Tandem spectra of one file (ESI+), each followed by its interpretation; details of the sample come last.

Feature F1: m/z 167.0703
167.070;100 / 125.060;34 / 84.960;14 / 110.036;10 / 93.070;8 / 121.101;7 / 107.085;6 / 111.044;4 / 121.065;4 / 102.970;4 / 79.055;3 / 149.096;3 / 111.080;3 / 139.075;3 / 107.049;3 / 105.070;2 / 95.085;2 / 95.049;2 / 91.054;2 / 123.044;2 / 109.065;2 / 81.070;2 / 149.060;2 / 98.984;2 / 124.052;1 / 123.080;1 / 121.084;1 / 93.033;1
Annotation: C9H11O3+; most likely C9H10O3 as [M+H]+. No structure assigned. (p = 0.98). tR 9.0 min.
Fragment ions: 79.055 C6H7+ loss of C3H4O3 | 81.070 C6H9+ loss of C3H2O3 | 91.054 C7H7+ loss of C2H4O3 | 93.070 C7H9+ loss of C2H2O3 | 95.049 C6H7O+ loss of C3H4O2 | 95.085 C7H11+ loss of C2O3 | 105.070 C8H9+ loss of CH2O3 | 107.049 C7H7O+ loss of C2H4O2 | 109.065 C7H9O+ loss of C2H2O2 | 110.036 C6H6O2+• | 111.044 C6H7O2+ loss of C3H4O | 111.080 C7H11O+ loss of C2O2 | 121.065 C8H9O+ loss of CH2O2 | 123.044 C7H7O2+ loss of C2H4O | 123.080 C8H11O+ loss of CO2 | 125.060 C7H9O2+ loss of C2H2O | 139.075 C8H11O2+ loss of CO | 149.060 C9H9O2+ loss of H2O | 167.070 C9H11O3+ (precursor)

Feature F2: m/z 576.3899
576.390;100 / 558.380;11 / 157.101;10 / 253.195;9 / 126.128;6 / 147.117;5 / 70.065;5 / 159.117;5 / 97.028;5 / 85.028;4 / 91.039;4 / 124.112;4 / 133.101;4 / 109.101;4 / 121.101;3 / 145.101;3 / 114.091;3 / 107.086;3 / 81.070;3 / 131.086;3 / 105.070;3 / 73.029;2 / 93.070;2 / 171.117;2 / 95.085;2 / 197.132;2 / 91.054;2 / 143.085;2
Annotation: The ion is C33H54NO7+. Class: Steroids and steroid derivatives. (p = 1.00). tR 9.1 min.
Fragment ions: 70.065 C4H8N+ | 73.029 C3H5O2+ | 81.070 C6H9+ | 85.028 C4H5O2+ | 91.039 C3H7O3+ | 91.054 C7H7+ | 93.070 C7H9+ | 95.085 C7H11+ | 97.028 C5H5O2+ | 105.070 C8H9+ | 107.086 C8H11+ | 109.101 C8H13+ | 114.091 C6H12NO+ | 121.101 C9H13+ | 124.112 C8H14N+ | 126.128 C8H16N+ | 131.086 C10H11+ | 133.101 C10H13+ | 143.085 C11H11+ | 145.101 C11H13+ | 147.117 C11H15+ | 157.101 C12H13+ | 159.117 C12H15+ | 171.117 C13H15+ | 197.132 C15H17+ | 253.195 C19H25+ | 558.380 C33H52NO6+ loss of H2O | 576.390 C33H54NO7+ (precursor)

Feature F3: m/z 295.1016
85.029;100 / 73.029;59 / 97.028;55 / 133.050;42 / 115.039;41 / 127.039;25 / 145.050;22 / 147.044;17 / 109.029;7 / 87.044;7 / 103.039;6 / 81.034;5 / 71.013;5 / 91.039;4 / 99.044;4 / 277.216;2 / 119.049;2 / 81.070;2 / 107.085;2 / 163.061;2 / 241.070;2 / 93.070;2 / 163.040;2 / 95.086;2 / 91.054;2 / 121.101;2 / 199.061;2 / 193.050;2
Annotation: The ion is C11H19O9+. (p = 1.00). tR 9.1 min.
Fragment ions: 71.013 C3H3O2+ | 73.029 C3H5O2+ | 81.034 C5H5O+ | 85.029 C4H5O2+ | 87.044 C4H7O2+ | 91.039 C3H7O3+ | 97.028 C5H5O2+ | 99.044 C5H7O2+ | 103.039 C4H7O3+ | 109.029 C6H5O2+ | 115.039 C5H7O3+ | 127.039 C6H7O3+ | 133.050 C5H9O4+ | 145.050 C6H9O4+ | 147.044 C9H7O2+

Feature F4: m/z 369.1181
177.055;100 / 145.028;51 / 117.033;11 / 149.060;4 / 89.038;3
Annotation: The ion is C17H21O9+. (p = 1.00). tR 9.2 min.
Fragment ions: 117.033 C8H5O+ | 145.028 C9H5O2+ | 177.055 C10H9O3+

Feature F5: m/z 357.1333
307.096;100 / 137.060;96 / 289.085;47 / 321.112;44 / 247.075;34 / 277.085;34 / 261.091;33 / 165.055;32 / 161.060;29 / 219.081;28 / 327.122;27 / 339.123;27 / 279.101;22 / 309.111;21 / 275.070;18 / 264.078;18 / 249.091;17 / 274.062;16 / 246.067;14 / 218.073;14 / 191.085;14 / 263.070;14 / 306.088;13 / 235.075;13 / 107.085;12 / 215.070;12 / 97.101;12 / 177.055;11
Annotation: The ion is C20H21O6+. Possibly formed in the source. (p = 1.00). tR 9.0 min.
Fragment ions: 97.101 C7H13+ | 107.085 C8H11+ | 137.060 C8H9O2+ | 161.060 C10H9O2+ | 165.055 C9H9O3+ | 177.055 C10H9O3+ | 191.085 C15H11+ | 215.070 C13H11O3+ | 218.073 C16H10O+• | 219.081 C16H11O+ | 235.075 C16H11O2+ | 246.067 C17H10O2+• | 247.075 C17H11O2+ | 249.091 C17H13O2+ | 261.091 C18H13O2+ loss of C2H8O4 | 263.070 C17H11O3+ loss of C3H10O3 | 264.078 C17H12O3+• | 274.062 C18H10O3+• | 275.070 C18H11O3+ loss of C2H10O3 | 277.085 C18H13O3+ loss of C2H8O3 | 279.101 C18H15O3+ loss of C2H6O3 | 289.085 C19H13O3+ loss of CH8O3 | 306.088 C19H14O4+• | 307.096 C19H15O4+ loss of CH6O2 | 309.111 C19H17O4+ loss of CH4O2 | 321.112 C20H17O4+ loss of 2 H2O | 327.122 C19H19O5+ loss of CH2O | 339.123 C20H19O5+ loss of H2O

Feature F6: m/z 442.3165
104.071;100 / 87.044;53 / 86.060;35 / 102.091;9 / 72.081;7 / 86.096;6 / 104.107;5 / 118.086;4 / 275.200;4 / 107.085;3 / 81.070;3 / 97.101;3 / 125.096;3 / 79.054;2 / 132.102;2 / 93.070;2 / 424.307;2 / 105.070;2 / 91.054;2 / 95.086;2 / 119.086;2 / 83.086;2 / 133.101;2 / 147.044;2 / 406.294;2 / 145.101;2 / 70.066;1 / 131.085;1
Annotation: C24H44NO6+; most likely C24H43NO6 as [M+H]+. No structure assigned. (p = 0.84). tR 9.1 min.
Fragment ions: 72.081 C4H10N+ | 86.060 C4H8NO+ | 86.096 C5H12N+ | 87.044 C4H7O2+ | 102.091 C5H12NO+ | 104.071 C4H10NO2+ | 104.107 C5H14NO+

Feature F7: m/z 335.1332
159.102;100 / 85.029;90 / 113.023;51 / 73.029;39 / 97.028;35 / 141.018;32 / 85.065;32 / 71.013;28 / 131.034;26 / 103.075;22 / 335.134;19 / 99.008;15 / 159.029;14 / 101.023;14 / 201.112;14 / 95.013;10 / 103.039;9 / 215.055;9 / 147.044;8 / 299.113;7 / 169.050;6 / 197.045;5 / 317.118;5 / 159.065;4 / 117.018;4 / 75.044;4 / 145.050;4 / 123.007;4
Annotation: The ion is C14H23O9+. (p = 0.98). tR 9.0 min.
Fragment ions: 71.013 C3H3O2+ | 73.029 C3H5O2+ | 75.044 C3H7O2+ | 85.029 C4H5O2+ | 85.065 C5H9O+ | 95.013 C5H3O2+ | 97.028 C5H5O2+ | 99.008 C4H3O3+ | 101.023 C4H5O3+ | 103.039 C4H7O3+ | 103.075 C5H11O2+ | 113.023 C5H5O3+ | 117.018 C4H5O4+ | 131.034 C5H7O4+ | 141.018 C6H5O4+ | 145.050 C6H9O4+ | 147.044 C9H7O2+ | 159.029 C6H7O5+ | 159.065 C7H11O4+ | 159.102 C8H15O3+ | 169.050 C8H9O4+ | 201.112 C10H17O4+ | 215.055 C9H11O6+ | 299.113 C14H19O7+ loss of 2 H2O | 335.134 C14H23O9+ (precursor)

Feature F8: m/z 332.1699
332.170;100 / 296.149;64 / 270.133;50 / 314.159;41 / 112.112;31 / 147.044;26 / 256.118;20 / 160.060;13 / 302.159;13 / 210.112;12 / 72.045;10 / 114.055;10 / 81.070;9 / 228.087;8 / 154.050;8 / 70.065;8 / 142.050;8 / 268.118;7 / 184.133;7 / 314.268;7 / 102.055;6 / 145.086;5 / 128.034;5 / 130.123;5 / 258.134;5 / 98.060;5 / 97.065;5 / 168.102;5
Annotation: C15H26NO7+; most likely C15H25NO7 as [M+H]+. No structure assigned. (p = 0.70). tR 9.0 min.
Fragment ions: 70.065 C4H8N+ | 72.045 C3H6NO+ | 81.070 C6H9+ | 97.065 C6H9O+ | 98.060 C5H8NO+ | 102.055 C4H8NO2+ | 112.112 C7H14N+ | 114.055 C5H8NO2+ | 128.034 C5H6NO3+ | 130.123 C7H16NO+ | 142.050 C6H8NO3+ | 145.086 C7H13O3+ | 147.044 C9H7O2+ | 154.050 C7H8NO3+ | 160.060 C6H10NO4+ | 168.102 C9H14NO2+ | 184.133 C10H18NO2+ | 210.112 C11H16NO3+ | 228.087 C10H14NO5+ | 256.118 C12H18NO5+ loss of C3H8O2 | 258.134 C12H20NO5+ loss of C3H6O2 | 268.118 C13H18NO5+ loss of C2H8O2 | 270.133 C13H20NO5+ loss of C2H6O2 | 296.149 C15H22NO5+ loss of 2 H2O | 302.159 C14H24NO6+ loss of CH2O | 314.159 C15H24NO6+ loss of H2O | 332.170 C15H26NO7+ (precursor)

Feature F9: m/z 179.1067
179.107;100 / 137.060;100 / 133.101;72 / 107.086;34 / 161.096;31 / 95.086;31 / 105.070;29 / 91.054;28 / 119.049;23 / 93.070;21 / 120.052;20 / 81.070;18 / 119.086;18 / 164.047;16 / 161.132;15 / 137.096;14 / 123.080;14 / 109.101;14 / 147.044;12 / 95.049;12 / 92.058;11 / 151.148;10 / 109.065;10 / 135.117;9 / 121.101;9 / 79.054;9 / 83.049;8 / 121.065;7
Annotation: The ion is C11H15O2+. (p = 1.00). tR 9.1 min.
Fragment ions: 79.054 C6H7+ | 81.070 C6H9+ loss of C5H6O2 | 83.049 C5H7O+ loss of C6H8O | 91.054 C7H7+ loss of C4H8O2 | 93.070 C7H9+ loss of C4H6O2 | 95.049 C6H7O+ loss of C5H8O | 95.086 C7H11+ loss of C4H4O2 | 105.070 C8H9+ loss of C3H6O2 | 107.086 C8H11+ loss of C3H4O2 | 109.065 C7H9O+ loss of C4H6O | 109.101 C8H13+ loss of C3H2O2 | 119.049 C8H7O+ loss of C3H8O | 119.086 C9H11+ loss of C2H4O2 | 121.065 C8H9O+ loss of C3H6O | 121.101 C9H13+ loss of C2H2O2 | 123.080 C8H11O+ loss of C3H4O | 133.101 C10H13+ loss of CH2O2 | 135.117 C10H15+ loss of CO2 | 137.060 C8H9O2+ loss of C3H6 | 137.096 C9H13O+ loss of C2H2O | 161.096 C11H13O+ loss of H2O | 179.107 C11H15O2+ (precursor)

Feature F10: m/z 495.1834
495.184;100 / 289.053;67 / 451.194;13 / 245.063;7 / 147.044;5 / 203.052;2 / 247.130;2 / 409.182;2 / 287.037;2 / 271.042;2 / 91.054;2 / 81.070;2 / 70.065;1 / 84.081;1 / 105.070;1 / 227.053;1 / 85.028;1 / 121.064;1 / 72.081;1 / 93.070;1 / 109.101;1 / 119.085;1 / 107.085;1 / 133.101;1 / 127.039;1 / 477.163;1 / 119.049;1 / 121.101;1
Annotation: C22H32NaO11+; most likely C22H32O11 as [M+Na]+. No structure assigned. (p = 0.95). tR 9.0 min.
Fragment ions: 147.044 C9H7O2+ | 245.063 C8H14NaO7+ | 289.053 C9H14NaO9+ | 451.194 C21H32NaO9+ loss of CO2 | 495.184 C22H32NaO11+ (precursor)

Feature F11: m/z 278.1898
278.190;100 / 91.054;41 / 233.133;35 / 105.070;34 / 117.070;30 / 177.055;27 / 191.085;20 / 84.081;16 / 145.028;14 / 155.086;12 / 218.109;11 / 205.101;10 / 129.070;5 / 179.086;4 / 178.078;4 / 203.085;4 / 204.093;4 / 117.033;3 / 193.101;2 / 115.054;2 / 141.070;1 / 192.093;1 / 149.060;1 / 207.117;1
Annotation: [M+H]+ of Amitriptyline (C20H23N); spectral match. CN(C)CCC=C1c2ccccc2CCc2ccccc21 No standard was run, so an isomer is possible. Compound class: Dibenzocycloheptenes. tR 9.0 min.
Fragment ions: 84.081 C5H10N+ | 91.054 C7H7+ benzyl/tropylium | 105.070 C8H9+ | 115.054 C9H7+ | 117.070 C9H9+ | 129.070 C10H9+ | 141.070 C11H9+ | 155.086 C12H11+ | 178.078 C14H10+• | 179.086 C14H11+ loss of C6H13N | 191.085 C15H11+ loss of C5H13N | 193.101 C15H13+ loss of C5H11N | 205.101 C16H13+ (piece *C=C1c2ccccc2CCc2ccccc21) | 207.117 C16H15+ (piece *C=C1c2ccccc2CCc2ccccc21) | 218.109 C17H14+• | 233.133 C18H17+ loss of C2H7N | 278.190 C20H24N+ (precursor)

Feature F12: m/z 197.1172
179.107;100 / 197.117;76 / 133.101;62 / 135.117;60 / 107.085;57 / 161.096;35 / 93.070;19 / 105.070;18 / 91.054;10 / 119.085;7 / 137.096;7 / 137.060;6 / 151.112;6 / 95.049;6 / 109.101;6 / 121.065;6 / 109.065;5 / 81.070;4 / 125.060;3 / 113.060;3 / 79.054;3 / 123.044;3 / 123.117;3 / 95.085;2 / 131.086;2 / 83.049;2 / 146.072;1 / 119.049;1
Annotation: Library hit: Loliolide; C11H16O3; [M+H]+; CC1(C)CC(O)CC2(C)OC(=O)C=C12. Class: Organoheterocyclic compounds > Benzofurans. tR 9.1 min.
Fragment ions: 79.054 C6H7+ | 81.070 C6H9+ | 83.049 C5H7O+ | 91.054 C7H7+ | 93.070 C7H9+ | 95.049 C6H7O+ | 95.085 C7H11+ | 105.070 C8H9+ loss of C3H8O3 | 107.085 C8H11+ loss of C3H6O3 | 109.065 C7H9O+ loss of C4H8O2 | 109.101 C8H13+ loss of C3H4O3 | 113.060 C6H9O2+ loss of C5H8O | 119.049 C8H7O+ loss of C3H10O2 | 119.085 C9H11+ loss of C2H6O3 | 121.065 C8H9O+ loss of C3H8O2 | 123.044 C7H7O2+ loss of C4H10O | 123.117 C9H15+ loss of C2H2O3 | 131.086 C10H11+ loss of CH6O3 | 133.101 C10H13+ loss of CH2O2 + H2O | 135.117 C10H15+ loss of CH2O3 | 137.060 C8H9O2+ loss of C3H8O | 137.096 C9H13O+ loss of C2H4O2 | 151.112 C10H15O+ loss of CH2O2 | 161.096 C11H13O+ loss of 2 H2O | 179.107 C11H15O2+ loss of H2O | 197.117 C11H17O3+ (precursor)

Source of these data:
Organism: Solanum lycopersicum
Acquired on: Q Exactive
Preparation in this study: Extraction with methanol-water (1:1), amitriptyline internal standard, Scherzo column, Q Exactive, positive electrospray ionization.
Extract: methanol-water (1:1)
Method: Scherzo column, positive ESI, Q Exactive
Material: Leaves
Study: Tomato Endophyte Positive Mode
Tags: Tomato, Endophyte
